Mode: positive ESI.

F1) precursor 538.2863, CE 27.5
209.154 = 9999 "C13H21O2+"
191.143 = 5829 "C13H19O+"
133.101 = 5380 "C10H13+"
173.133 = 4360 "C13H17+"
95.050 = 4099 "C6H7O+"
69.034 = 3850 "C4H5O+"
97.029 = 3491 "C5H5O2+"
83.050 = 3300 "C5H7O+"
109.102 = 3291 "C8H13+"
133.050 = 3278 "C5H9O4+"
What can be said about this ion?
The ion is C24H44NO12+. Confidence 0.99.

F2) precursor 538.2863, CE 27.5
209.154 = 9999 "C13H21O2+"
131.049 = 9618 "C9H7O+"
86.097 = 8451
85.029 = 7778 "C4H5O2+"
97.029 = 7660 "C5H5O2+"
133.101 = 6362 "C10H13+"
69.034 = 6039 "C4H5O+"
191.143 = 5668 "C13H19O+"
147.044 = 5268 "C9H7O2+"
115.039 = 5068 "C5H7O3+"
Which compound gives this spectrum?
The ion is C24H44NO12+. Confidence 0.99.

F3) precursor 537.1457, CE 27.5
127.039 = 9999 "C6H7O3+"
85.029 = 930 "C4H5O2+"
375.092 = 540 "C15H19O11+"
Which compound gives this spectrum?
Likely formula C21H28O16 ([M+H]+, ion C21H29O16+). Confidence 0.98.

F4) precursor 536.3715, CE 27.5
184.073 = 9999 "C5H15NO4P+"
86.097 = 2700 "C5H12N+"
125.000 = 1800 "C2H6O4P+"
60.082 = 570 "C3H10N+"
536.372 = 400 "C27H55NO7P+ precursor"
Which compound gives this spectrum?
lysophosphatidylcholine; LPC 19:1; C27H54NO7P; [M+H]+.

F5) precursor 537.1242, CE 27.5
163.039 = 9999 "C9H7O3+"
127.039 = 6572 "C6H7O3+"
135.044 = 1660 "C8H7O2+"
411.092 = 1590 "C18H19O11+"
145.029 = 1080 "C9H5O2+"
109.029 = 870 "C6H5O2+"
117.034 = 660 "C8H5O+"
89.039 = 490 "C7H5+"
181.050 = 480 "C9H9O4+"
81.034 = 470 "C5H5O+"
Best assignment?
Likely formula C24H24O14 ([M+H]+, ion C24H25O14+). Confidence 0.99.
Possible structures for C24H24O14 [M+H]+ (probability): Cc1occc(=O)c1OC1OC(COC(=O)CC(=O)O)C(O)C(OC(=O)C=Cc2ccc(O)c(O)c2)C1O (in silico), p=11%; Cc1occc(=O)c1OC1OC(COC(=O)CC(=O)O)C(OC(=O)C=Cc2ccc(O)c(O)c2)C(O)C1O (in silico), p=10%; not listed, p=79%

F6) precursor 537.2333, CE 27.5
179.034 = 9999 "C9H7O4+"
123.044 = 810 "C7H7O2+"
133.029 = 760 "C8H5O2+"
95.086 = 650 "C7H11+"
81.071 = 630 "C6H9+"
161.133 = 490 "C12H17+"
179.143 = 440 "C12H19O+"
81.034 = 430 "C5H5O+"
Annotation?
Likely formula C27H36O11 ([M+H]+, ion C27H37O11+). Confidence 0.97.

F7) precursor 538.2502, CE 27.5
327.180 = 9999 "C17H27O6+"
147.117 = 4599 "C11H15+"
93.070 = 3049 "C7H9+"
165.128 = 3029 "C11H17O+"
105.070 = 2330 "C8H9+"
107.086 = 2300 "C8H11+"
81.071 = 2220 "C6H9+"
253.143 = 2049 "C14H21O4+"
119.086 = 1689 "C9H11+"
193.123 = 1510 "C12H17O2+"
Which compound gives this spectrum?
Likely formula C23H36O13 ([M+NH4]+, ion C23H40NO13+). Confidence 0.99.

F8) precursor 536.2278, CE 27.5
308.091 = 9999 "C10H18N3O6S+"
76.022 = 8549 "C2H6NS+"
179.049 = 7231 "C5H11N2O3S+"
162.022 = 3940 "C5H8NO3S+"
211.133 = 2380 "C12H19O3+"
116.017 = 2110 "C4H6NOS+"
84.045 = 2080 "C4H6NO+"
81.034 = 2040 "C5H5O+"
233.059 = 1770
144.011 = 1429 "C5H6NO2S+"
What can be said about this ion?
Likely formula C22H37N3O10S ([M+H]+, ion C22H38N3O10S+). Confidence 0.97.

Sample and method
Source given for the study: Solidago canadensis
Acquired on: Q Exactive
Study: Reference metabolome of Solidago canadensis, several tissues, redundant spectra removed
